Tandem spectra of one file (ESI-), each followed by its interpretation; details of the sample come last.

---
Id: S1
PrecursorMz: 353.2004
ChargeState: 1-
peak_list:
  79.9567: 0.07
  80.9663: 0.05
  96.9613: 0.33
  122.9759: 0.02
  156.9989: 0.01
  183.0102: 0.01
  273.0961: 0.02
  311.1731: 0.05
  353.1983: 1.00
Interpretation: Likely formula C14H30O4S ([M+CH3COO]-, ion C16H33O6S-). Class: Organic sulfuric acids and derivatives. This ion alone may not settle the call. Estimated probability 0.91. Retention 24 s.
Peaks:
80.9663 = HO3S-
96.9613 = HO4S-
122.9759 = C2H3O4S-
353.1983 = C16H33O6S- precursor

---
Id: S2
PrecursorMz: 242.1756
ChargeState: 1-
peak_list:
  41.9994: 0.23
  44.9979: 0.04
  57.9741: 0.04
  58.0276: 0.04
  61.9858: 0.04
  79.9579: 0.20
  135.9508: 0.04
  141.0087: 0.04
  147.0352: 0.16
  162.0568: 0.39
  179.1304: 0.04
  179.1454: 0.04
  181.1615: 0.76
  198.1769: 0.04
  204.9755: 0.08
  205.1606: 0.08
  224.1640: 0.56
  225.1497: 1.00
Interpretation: Likely formula C13H25NO3 ([M-H]-, ion C13H24NO3-). Class: Fatty Acyls. Estimated probability 0.97. Retention 30 s.
Peaks:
41.9994 = CNO-
44.9979 = CHO2-
179.1454 = C12H19O-
224.1640 = C13H22NO2-
225.1497 = C13H21O3-
Structure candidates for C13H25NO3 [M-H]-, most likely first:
13-amino-13-oxotridecanoic acid, NC(=O)CCCCCCCCCCCC(=O)O (in silico): 0.16
not listed: 0.84

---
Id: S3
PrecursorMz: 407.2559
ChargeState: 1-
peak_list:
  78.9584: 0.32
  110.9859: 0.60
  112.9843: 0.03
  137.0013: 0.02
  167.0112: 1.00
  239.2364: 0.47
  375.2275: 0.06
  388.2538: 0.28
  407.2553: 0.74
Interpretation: Composition C20H40O6P-; not identified further. Estimated probability 0.95. Retention 34 s.
Peaks:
78.9584 = O3P-
110.9859 = CH4O4P-
167.0112 = C4H8O5P-
239.2364 = C16H31O-
375.2275 = C19H36O5P-
407.2553 = C20H40O6P- precursor

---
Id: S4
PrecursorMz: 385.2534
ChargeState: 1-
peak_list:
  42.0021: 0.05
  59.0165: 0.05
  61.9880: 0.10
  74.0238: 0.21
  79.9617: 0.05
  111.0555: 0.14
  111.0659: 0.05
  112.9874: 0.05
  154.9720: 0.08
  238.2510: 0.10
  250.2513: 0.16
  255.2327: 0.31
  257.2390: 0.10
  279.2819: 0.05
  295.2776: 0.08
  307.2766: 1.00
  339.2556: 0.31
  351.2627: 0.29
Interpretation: Composition C20H37N2O3S-; not identified further. Class: Carboxylic acids and derivatives. Estimated probability 0.94. Retention 34 s.
Peaks:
74.0238 = C2H4NO2-
111.0555 = C5H7N2O-
255.2327 = C16H31O2-
279.2819 = C18H35N2-
295.2776 = C18H35N2O-
307.2766 = C19H35N2O-
351.2627 = C20H35N2O3-

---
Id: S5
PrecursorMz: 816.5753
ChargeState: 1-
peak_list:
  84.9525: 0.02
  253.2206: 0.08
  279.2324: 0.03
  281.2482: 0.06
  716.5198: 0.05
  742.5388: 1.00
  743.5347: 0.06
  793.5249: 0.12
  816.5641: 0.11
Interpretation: Composition C44H83NO10P-; not identified further. Class: Glycerophospholipids. Estimated probability 0.98. Retention 36 s.
Peaks:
281.2482 = C18H33O2-
716.5198 = C39H75NO8P-
742.5388 = C41H77NO8P-

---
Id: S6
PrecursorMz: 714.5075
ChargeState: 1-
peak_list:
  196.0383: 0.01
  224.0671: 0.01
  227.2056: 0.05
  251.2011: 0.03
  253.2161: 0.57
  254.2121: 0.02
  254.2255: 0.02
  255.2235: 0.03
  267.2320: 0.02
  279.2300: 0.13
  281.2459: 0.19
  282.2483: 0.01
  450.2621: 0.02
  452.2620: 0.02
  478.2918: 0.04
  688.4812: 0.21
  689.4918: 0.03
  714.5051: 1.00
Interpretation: [M-H]- of PE 16:1_18:1, C39H74NO8P (rule-based lipid annotation). Retention 36 s.
Peaks:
251.2011 = C16H27O2-
253.2161 = C16H29O2-
281.2459 = C18H33O2-
478.2918 = C23H45NO7P-
714.5051 = C39H73NO8P- precursor

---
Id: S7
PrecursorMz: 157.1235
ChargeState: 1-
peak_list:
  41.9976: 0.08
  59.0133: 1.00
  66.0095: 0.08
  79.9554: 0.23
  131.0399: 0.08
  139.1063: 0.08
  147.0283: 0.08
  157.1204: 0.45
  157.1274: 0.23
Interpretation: Likely formula C9H18O2 ([M-H]-, ion C9H17O2-). Estimated probability 0.96. Retention 48 s.
Peaks:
59.0133 = C2H3O2-
Structure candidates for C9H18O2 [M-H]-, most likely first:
Heptyl acetate, CCCCCCCOC(C)=O: 0.33
not listed: 0.67

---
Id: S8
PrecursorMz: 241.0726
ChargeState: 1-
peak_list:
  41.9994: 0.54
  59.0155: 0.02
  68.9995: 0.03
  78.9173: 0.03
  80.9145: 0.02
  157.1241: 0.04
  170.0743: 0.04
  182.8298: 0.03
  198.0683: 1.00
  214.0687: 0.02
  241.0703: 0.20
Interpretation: Composition C12H9N4O2-; not identified further. Class: Pteridines and derivatives. Estimated probability 1.00. Retention 60 s.
Peaks:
41.9994 = CNO-
198.0683 = C11H8N3O-
241.0703 = C12H9N4O2- precursor

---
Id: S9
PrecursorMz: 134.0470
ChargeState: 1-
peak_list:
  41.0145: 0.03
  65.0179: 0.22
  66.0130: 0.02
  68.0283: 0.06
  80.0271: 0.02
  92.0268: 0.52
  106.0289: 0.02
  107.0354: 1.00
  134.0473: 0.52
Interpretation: Level 2: Adenine | C5H5N5 | [M-H]- | Nc1ncnc2[nH]cnc12. (Organoheterocyclic compounds / Imidazopyrimidines). Retention 97 s.
Peaks:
92.0268 = C4H2N3-
107.0354 = C4H3N4-
134.0473 = C5H4N5- precursor

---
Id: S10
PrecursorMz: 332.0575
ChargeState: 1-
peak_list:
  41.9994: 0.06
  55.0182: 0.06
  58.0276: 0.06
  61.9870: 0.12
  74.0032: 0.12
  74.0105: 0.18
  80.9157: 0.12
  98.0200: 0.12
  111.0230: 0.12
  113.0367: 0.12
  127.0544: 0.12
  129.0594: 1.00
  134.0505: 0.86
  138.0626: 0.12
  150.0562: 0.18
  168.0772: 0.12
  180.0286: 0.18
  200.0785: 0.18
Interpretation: Composition C11H15ClN5O3S-; not identified further. This ion alone may not settle the call. Estimated probability 0.92. Retention 99 s.
Peaks:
41.9994 = CNO-
55.0182 = C3H3O-
113.0367 = C4H5N2O2-
168.0772 = C7H10N3O2-
200.0785 = C6H10N5O3-

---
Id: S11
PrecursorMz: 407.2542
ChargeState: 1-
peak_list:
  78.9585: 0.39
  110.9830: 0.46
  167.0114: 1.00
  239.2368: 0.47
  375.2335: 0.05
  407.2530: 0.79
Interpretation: Composition C20H40O6P-; not identified further. Estimated probability 0.95. Retention 102 s.
Peaks:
78.9585 = O3P-
167.0114 = C4H8O5P-
239.2368 = C16H31O-
375.2335 = C19H36O5P-
407.2530 = C20H40O6P- precursor

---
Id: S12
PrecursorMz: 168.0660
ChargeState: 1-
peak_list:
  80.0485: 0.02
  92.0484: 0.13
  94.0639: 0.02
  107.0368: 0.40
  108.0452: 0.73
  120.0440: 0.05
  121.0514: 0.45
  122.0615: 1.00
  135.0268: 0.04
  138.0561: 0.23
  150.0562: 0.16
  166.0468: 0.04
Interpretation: Putatively pyridoxine (C8H11NO3, [M-H]-): Cc1ncc(CO)c(CO)c1O. Retention 102 s.
Peaks:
108.0452 = C6H6NO-
120.0440 = C7H6NO-
122.0615 = C7H8NO-
138.0561 = C7H8NO2-
150.0562 = C8H8NO2-

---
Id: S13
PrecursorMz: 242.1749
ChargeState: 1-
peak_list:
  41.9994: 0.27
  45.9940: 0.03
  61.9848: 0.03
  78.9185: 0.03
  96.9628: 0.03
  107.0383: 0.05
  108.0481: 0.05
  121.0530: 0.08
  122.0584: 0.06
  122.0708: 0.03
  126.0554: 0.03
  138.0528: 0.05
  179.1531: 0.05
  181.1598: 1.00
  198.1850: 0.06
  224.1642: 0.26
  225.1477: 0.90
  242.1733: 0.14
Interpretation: Likely formula C13H25NO3 ([M-H]-, ion C13H24NO3-). Class: Fatty Acyls. Estimated probability 0.95. Retention 103 s.
Peaks:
41.9994 = CNO-
181.1598 = C12H21O-
198.1850 = C12H24NO-
224.1642 = C13H22NO2-
225.1477 = C13H21O3-
242.1733 = C13H24NO3- precursor
Structure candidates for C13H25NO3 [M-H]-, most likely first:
13-amino-13-oxotridecanoic acid, NC(=O)CCCCCCCCCCCC(=O)O (in silico): 0.17
not listed: 0.83

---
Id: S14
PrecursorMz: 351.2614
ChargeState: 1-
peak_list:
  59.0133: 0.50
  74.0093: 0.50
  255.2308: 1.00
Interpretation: Composition C20H35N2O3-; not identified further. Possibly formed in the source. Estimated probability 0.93. Retention 123 s.
Peaks:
59.0133 = C2H3O2-
255.2308 = C16H31O2-

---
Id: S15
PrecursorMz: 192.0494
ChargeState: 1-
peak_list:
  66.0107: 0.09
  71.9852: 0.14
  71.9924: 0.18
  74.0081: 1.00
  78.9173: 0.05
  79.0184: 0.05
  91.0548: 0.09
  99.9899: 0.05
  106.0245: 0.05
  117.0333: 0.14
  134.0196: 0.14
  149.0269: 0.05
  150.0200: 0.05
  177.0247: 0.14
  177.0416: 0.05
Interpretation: Composition C10H10NOS-; not identified further. Class: Benzene and substituted derivatives. Estimated probability 0.99. Retention 129 s.
Peaks:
71.9924 = C2H2NS-
74.0081 = C2H4NS-
79.0184 = C5H3O-
91.0548 = C7H7-
117.0333 = C8H5O-

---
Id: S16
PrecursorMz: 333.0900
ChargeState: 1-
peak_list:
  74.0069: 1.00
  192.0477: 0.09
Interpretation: [M-H]- of C16H18N2O4S: Penicillin G, CC1(C)SC2C(NC(=O)Cc3ccccc3)C(=O)N2C1C(=O)O, or an isomer much like it. Class: Peptidomimetics. Estimated probability 0.91. Retention 131 s.
Peaks:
74.0069 = C2H4NS-
192.0477 = C10H10NOS-
Structure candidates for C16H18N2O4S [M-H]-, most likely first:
Penicillin G, CC1(C)SC2C(NC(=O)Cc3ccccc3)C(=O)N2C1C(=O)O: 0.91
not listed: 0.09

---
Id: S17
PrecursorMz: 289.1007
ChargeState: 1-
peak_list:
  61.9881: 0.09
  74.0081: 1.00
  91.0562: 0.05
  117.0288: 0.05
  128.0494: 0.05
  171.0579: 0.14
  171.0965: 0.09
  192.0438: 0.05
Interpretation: Likely formula C15H18N2O2S ([M-H]-, ion C15H17N2O2S-). Estimated probability 0.97. Retention 133 s.
Peaks:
74.0081 = C2H4NS-
91.0562 = C7H7-
128.0494 = C9H6N-
Structure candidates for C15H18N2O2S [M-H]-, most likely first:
CC1(C)CN2C(=O)C(NC(=O)Cc3ccccc3)C2S1 (in silico): 0.20
not listed: 0.80

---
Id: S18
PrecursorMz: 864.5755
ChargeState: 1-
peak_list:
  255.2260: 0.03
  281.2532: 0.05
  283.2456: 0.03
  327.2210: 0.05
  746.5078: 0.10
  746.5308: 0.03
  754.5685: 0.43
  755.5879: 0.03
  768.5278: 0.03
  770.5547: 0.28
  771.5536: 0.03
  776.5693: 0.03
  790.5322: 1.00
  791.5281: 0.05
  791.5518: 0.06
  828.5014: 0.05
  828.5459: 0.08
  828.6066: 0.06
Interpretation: Composition C46H84NNaO10P-; not identified further. This ion alone may not settle the call. Estimated probability 0.91. Retention 142 s.
Peaks:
791.5281 = C45H76O9P-

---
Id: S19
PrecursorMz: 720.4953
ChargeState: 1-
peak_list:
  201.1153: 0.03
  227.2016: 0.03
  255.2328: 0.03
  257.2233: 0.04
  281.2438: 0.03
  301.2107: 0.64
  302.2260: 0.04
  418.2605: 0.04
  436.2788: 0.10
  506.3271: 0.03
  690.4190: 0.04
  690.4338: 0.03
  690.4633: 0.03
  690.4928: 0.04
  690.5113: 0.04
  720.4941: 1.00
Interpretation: Likely formula C41H72NO7P ([M-H]-, ion C41H71NO7P-). Class: Glycerophospholipids. Estimated probability 0.94. Retention 143 s.

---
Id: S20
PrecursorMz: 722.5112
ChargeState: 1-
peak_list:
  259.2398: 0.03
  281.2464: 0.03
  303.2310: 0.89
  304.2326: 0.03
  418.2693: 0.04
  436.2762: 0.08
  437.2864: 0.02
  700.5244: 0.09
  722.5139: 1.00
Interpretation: Likely formula C41H74NO7P ([M-H]-, ion C41H73NO7P-). Class: Glycerophospholipids. Estimated probability 0.99. Retention 144 s.
Peaks:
303.2310 = C20H31O2-
418.2693 = C21H41NO5P-
722.5139 = C41H73NO7P- precursor

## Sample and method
Source: Homo sapiens
Instrument: ABI Sciex 6600 TripleTOF
This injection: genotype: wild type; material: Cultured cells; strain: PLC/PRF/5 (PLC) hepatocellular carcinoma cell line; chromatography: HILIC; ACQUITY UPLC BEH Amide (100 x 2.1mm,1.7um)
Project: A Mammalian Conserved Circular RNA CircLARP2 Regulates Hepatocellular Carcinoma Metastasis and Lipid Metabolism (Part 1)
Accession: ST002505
